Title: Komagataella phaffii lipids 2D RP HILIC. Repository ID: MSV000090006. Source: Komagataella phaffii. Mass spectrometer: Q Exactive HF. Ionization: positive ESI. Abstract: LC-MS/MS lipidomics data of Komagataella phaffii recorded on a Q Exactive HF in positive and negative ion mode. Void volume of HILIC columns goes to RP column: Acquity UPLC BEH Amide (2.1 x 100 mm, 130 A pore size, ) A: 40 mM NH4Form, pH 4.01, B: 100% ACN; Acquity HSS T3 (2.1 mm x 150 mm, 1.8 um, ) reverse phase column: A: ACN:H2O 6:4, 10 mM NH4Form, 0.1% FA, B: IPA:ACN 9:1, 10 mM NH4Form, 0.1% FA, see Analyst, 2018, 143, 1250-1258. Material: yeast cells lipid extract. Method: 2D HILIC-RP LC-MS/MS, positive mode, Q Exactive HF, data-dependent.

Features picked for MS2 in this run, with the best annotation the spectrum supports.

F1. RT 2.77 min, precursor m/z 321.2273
57.0702 = 5 = C4H9+ / 69.0700 = 2 / 97.0649 = 4 / 123.0806 = 2 / 147.0806 = 12 = C10H11O+ loss of C6H22O5 / 165.0909 = 4 / 171.1380 = 100 = C10H19O2+ loss of C6H14O4 / 210.9099 = 10 / 210.9343 = 3 / 304.3352 = 3
Call: The ion is C16H33O6+. Estimated probability 0.98.
Candidates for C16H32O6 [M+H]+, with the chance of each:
  11% 2-[2-[2-(2-hydroxyethoxy)ethoxy]ethoxy]ethyl octanoate, CCCCCCCC(=O)OCCOCCOCCOCCO
  4% CCCCC(CC)C(=O)OCCOCCOCCOCCO
  85% not listed

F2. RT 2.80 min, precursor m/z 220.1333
111.0807 = 4 = C7H11O+ loss of C6H7NO / 160.1119 = 24 = C11H14N+ loss of C2H4O2 / 162.0915 = 100 = C10H12NO+ loss of C3H6O / 188.1071 = 27 = C12H14NO+ loss of CH4O / 190.1225 = 10 = C12H16NO+ loss of CH2O / 202.1227 = 3 / 205.1346 = 5 / 220.1326 = 53 = C13H18NO2+ precursor
Call: The ion is C13H18NO2+. Estimated probability 0.93.

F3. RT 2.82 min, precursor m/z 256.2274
69.0699 = 59 = C5H9+ loss of C10H21NO2 / 81.0700 = 49 = C6H9+ loss of C9H21NO2 / 83.0854 = 62 = C6H11+ loss of C9H19NO2 / 95.0852 = 89 = C7H11+ loss of C8H19NO2 / 97.1010 = 100 = C7H13+ loss of C8H17NO2 / 100.0756 = 21 / 107.0855 = 21 = C8H11+ loss of C7H19NO2 / 109.1009 = 42 = C8H13+ loss of C7H17NO2 / 111.1167 = 64 = C8H15+ loss of C7H15NO2 / 121.1012 = 48 = C9H13+ loss of C6H17NO2 / 123.1168 = 50 = C9H15+ loss of C6H15NO2 / 125.0963 = 19 = C8H13O+ loss of C7H17NO / 133.1006 = 25 = C10H13+ loss of C5H17NO2 / 139.1125 = 20 = C9H15O+ loss of C6H15NO / 147.1167 = 19 / 151.1105 = 16 / 158.1179 = 94 = C8H16NO2+ loss of C7H14 / 196.1413 = 27 / 203.1789 = 67 = C15H23+ loss of 2 H2O + NH3 / 221.1906 = 21 = C15H25O+ loss of H2O + NH3 / 228.2332 = 15 = C14H30NO+ loss of CO / 256.2264 = 41 = C15H30NO2+ precursor
Call: The ion is C15H30NO2+. Estimated probability 0.99.

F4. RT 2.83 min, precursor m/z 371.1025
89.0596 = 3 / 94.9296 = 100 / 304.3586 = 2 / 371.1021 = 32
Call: Not annotated.

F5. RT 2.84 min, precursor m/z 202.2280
58.0653 = 5 = C3H8N+ loss of C8H20N2 / 74.0602 = 5 / 86.0965 = 100 = C5H12N+ loss of C6H16N2 / 157.1701 = 23 = C9H21N2+ loss of C2H7N / 202.2280 = 61 = C11H28N3+ precursor
Call: The ion is C11H28N3+. Estimated probability 1.00.
Candidates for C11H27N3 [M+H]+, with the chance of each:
  37% 2,6,10-Trimethyl-2,6,10-triazaundecane, CN(C)CCCN(C)CCCN(C)C
  63% not listed

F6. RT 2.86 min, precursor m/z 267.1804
59.0494 = 24 = C3H7O+ / 71.0698 = 2 / 81.0331 = 2 / 89.0598 = 100 = C4H9O2+ loss of C8H18O4 / 103.0752 = 15 = C5H11O2+ loss of C7H16O4 / 114.8928 = 5 / 133.0863 = 57 = C6H13O3+ loss of C6H14O3 / 147.1024 = 6 = C7H15O3+ loss of C5H12O3 / 179.2245 = 2 / 216.9514 = 2 / 249.1861 = 2
Call: Likely formula C12H26O6 ([M+H]+, ion C12H27O6+). Estimated probability 0.98.
Candidates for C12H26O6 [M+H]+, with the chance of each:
  8% CC(O)COCCOCCOCCOCC(C)O
  5% CC(CO)OCCOCCOCCOC(C)CO
  5% OCCCOCCOCCOCCOCCCO
  4% CC(CO)OCC(C)OCCOCCOCCO (in silico)
  3% CC(O)COC(C)COCCOCCOCCO (in silico)
  75% not listed

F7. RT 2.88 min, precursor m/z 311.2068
59.0492 = 11 = C3H7O+ / 87.0440 = 3 / 89.0598 = 100 = C4H9O2+ / 103.0755 = 5 = C5H11O2+ / 107.0704 = 2 / 133.0862 = 46 = C6H13O3+ loss of C8H18O4 / 147.1014 = 3 / 177.1115 = 4 = C8H17O4+ loss of C6H14O3 / 209.1173 = 4 / 212.0970 = 3 / 213.1546 = 5 / 213.1799 = 7 / 237.1123 = 5 / 304.3420 = 5
Call: Likely formula C14H30O7 ([M+H]+, ion C14H31O7+). Estimated probability 0.97.
Candidates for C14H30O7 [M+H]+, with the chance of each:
  8% CC(O)COC(C)COCCOCCOCCOCCO (in silico)
  7% CC(CO)OCC(C)OCCOCCOCCOCCO (in silico)
  3% CC(O)COCCOCCOCCOCCOCC(C)O (in silico)
  82% not listed

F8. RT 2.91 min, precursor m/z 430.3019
59.0494 = 9 = C3H7O+ / 87.0443 = 6 = C4H7O2+ / 89.0599 = 100 = C4H9O2+ / 101.0598 = 5 = C5H9O2+ / 103.0754 = 26 = C5H11O2+ / 133.0860 = 78 = C6H13O3+ / 147.1021 = 19 = C7H15O3+ / 177.1132 = 13 = C8H17O4+ / 191.1274 = 9 = C9H19O4+ / 223.1559 = 4 / 292.1875 = 3 / 304.3392 = 8 / 340.0876 = 4
Call: Likely formula C19H40O9 ([M+NH4]+, ion C19H44NO9+). Estimated probability 0.96.

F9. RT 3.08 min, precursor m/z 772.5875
72.0809 = 16 = C4H10N+ / 81.0697 = 4 = C6H9+ / 83.0857 = 3 / 95.0854 = 8 = C7H11+ / 109.1009 = 4 = C8H13+ / 118.8805 = 2 / 121.1011 = 3 / 135.1166 = 4 / 170.0579 = 24 = C4H13NO4P+ / 178.0440 = 2 / 247.2411 = 3 / 265.2519 = 17 = C18H33O+ / 304.3589 = 10 / 310.3506 = 3 / 531.1053 = 2 / 581.1586 = 2 / 603.4243 = 3 / 603.5350 = 100 = C39H71O4+ loss of C4H12NO4P
Call: Likely formula C43H82NO8P ([M+H]+, ion C43H83NO8P+). Likely class: Glycerophospholipids. Estimated probability 0.94.
Candidates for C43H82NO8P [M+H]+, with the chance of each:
  12% CCCCCCCCC=CCCCCCCCC(=O)OCC(COP(=O)(O)OCCN(C)C)OC(=O)CCCCCCCC=CCCCCCCCC
  88% not listed

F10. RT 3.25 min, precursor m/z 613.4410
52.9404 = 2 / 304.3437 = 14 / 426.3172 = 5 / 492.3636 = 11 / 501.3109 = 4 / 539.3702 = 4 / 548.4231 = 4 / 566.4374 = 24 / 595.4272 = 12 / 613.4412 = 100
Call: Not annotated.

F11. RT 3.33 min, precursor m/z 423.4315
58.0654 = 45 = C3H8N+ / 65.8892 = 6 / 84.0809 = 11 = C5H10N+ / 98.0964 = 9 = C6H12N+ / 99.0919 = 100 = C5H11N2+ / 123.1168 = 10 = C9H15+ / 140.1434 = 67 = C9H18N+ / 140.9084 = 5 / 211.0672 = 5 / 279.0444 = 6 / 304.3591 = 10 / 337.8091 = 5 / 403.2504 = 6 / 423.4308 = 67 = C27H55N2O+ precursor
Call: Likely formula C27H54N2O ([M+H]+, ion C27H55N2O+). Estimated probability 0.91.
Candidates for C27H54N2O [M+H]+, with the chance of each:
  39% N-(2,2,6,6-tetramethylpiperidin-4-yl)octadecanamide, CCCCCCCCCCCCCCCCCC(=O)NC1CC(C)(C)NC(C)(C)C1
  61% not listed

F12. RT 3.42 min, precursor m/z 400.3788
211.9653 = 11 / 304.3417 = 3 / 311.2943 = 100 = C20H39O2+ loss of C4H11NO / 311.3359 = 3 / 400.3784 = 40 = C24H50NO3+ precursor
Call: The ion is C24H50NO3+. Estimated probability 0.96.

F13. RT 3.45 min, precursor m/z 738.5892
56.0496 = 3 / 121.1016 = 2 / 133.1006 = 2 / 135.1169 = 2 / 247.2419 = 2 / 259.2418 = 14 = C19H31+ / 276.2684 = 100 = C19H34N+ / 294.2791 = 9 = C19H36NO+ / 300.2888 = 14 = C18H38NO2+ / 304.3587 = 8 / 366.3379 = 3 / 378.3317 = 2 / 396.3464 = 3 / 558.5247 = 8 = C37H68NO2+ loss of C6H12O6 / 560.5385 = 4
Call: Likely formula C43H79NO8 ([M+H]+, ion C43H80NO8+). Estimated probability 0.97.

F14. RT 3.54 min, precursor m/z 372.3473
283.2631 = 100 = C18H35O2+ loss of C4H11NO / 283.2996 = 2 / 304.3543 = 4 / 372.3479 = 38 = C22H46NO3+ precursor
Call: The ion is C22H46NO3+. Estimated probability 0.97.

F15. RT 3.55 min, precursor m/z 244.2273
62.0603 = 100 = C2H8NO+ loss of C12H22O / 161.0240 = 3 / 176.1387 = 3 / 183.1742 = 4 = C12H23O+ loss of C2H7NO / 226.2161 = 4 = C14H28NO+ loss of H2O / 227.2003 = 19 = C14H27O2+ loss of NH3 / 244.2275 = 15 = C14H30NO2+ precursor
Call: Fragments are those of a N-acylethanolamine. Mass fits NAE 12:0, C14H29NO2, as [M+H]+.

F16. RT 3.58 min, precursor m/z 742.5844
80.0093 = 4 / 86.9446 = 4 / 181.9057 = 5 / 262.2529 = 100 = C18H32N+ / 276.2690 = 10 = C19H34N+ / 280.2661 = 6 / 304.3527 = 6 / 312.3788 = 4 / 544.5051 = 18
Call: Likely formula C42H79NO9 ([M+H]+, ion C42H80NO9+). Estimated probability 0.96.

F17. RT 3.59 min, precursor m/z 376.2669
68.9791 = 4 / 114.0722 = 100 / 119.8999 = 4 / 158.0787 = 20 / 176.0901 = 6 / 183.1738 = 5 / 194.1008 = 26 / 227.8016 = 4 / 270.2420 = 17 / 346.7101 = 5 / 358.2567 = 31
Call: No annotation.

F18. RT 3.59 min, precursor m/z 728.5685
105.8814 = 6 / 179.9272 = 5 / 215.2715 = 13 / 259.2426 = 22 = C19H31+ / 272.2587 = 11 = C16H34NO2+ / 272.7770 = 5 / 276.2686 = 100 = C19H34N+ / 519.1183 = 6 / 530.4915 = 12 / 532.5078 = 7 = C35H66NO2+ loss of C6H12O7
Call: [M+H]+ of HexCer 35:2;O3, C41H77NO9. Estimated probability 0.96.

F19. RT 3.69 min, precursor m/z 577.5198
57.0701 = 25 = C4H9+ / 67.0542 = 9 = C5H7+ / 69.0699 = 16 = C5H9+ / 71.0854 = 25 = C5H11+ / 81.0701 = 35 = C6H9+ / 83.0855 = 37 = C6H11+ / 85.1011 = 24 = C6H13+ / 95.0856 = 52 = C7H11+ / 97.1012 = 22 = C7H13+ / 109.1014 = 31 = C8H13+ / 111.1170 = 9 = C8H15+ / 121.1014 = 16 = C9H13+ / 123.1168 = 9 = C9H15+ / 135.1166 = 14 = C10H15+ / 137.1330 = 6 = C10H17+ / 149.1328 = 9 = C11H17+ / 239.2372 = 8 = C16H31O+ / 247.2423 = 6 = C18H31+ / 265.2519 = 21 = C18H33O+ / 304.3353 = 7 / 554.4447 = 6 / 577.5190 = 100 = C37H69O4+ precursor
Call: The ion is C37H69O4+. Likely class: Glycerolipids. Estimated probability 1.00.

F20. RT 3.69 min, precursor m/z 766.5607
147.8335 = 3 / 304.3459 = 13 / 486.8877 = 3 / 526.9133 = 3 / 577.5201 = 100 = C37H69O4+ loss of C3H12NO6P
Call: Level 3: PG 34:1 | C40H77O10P | [M+NH4]+.
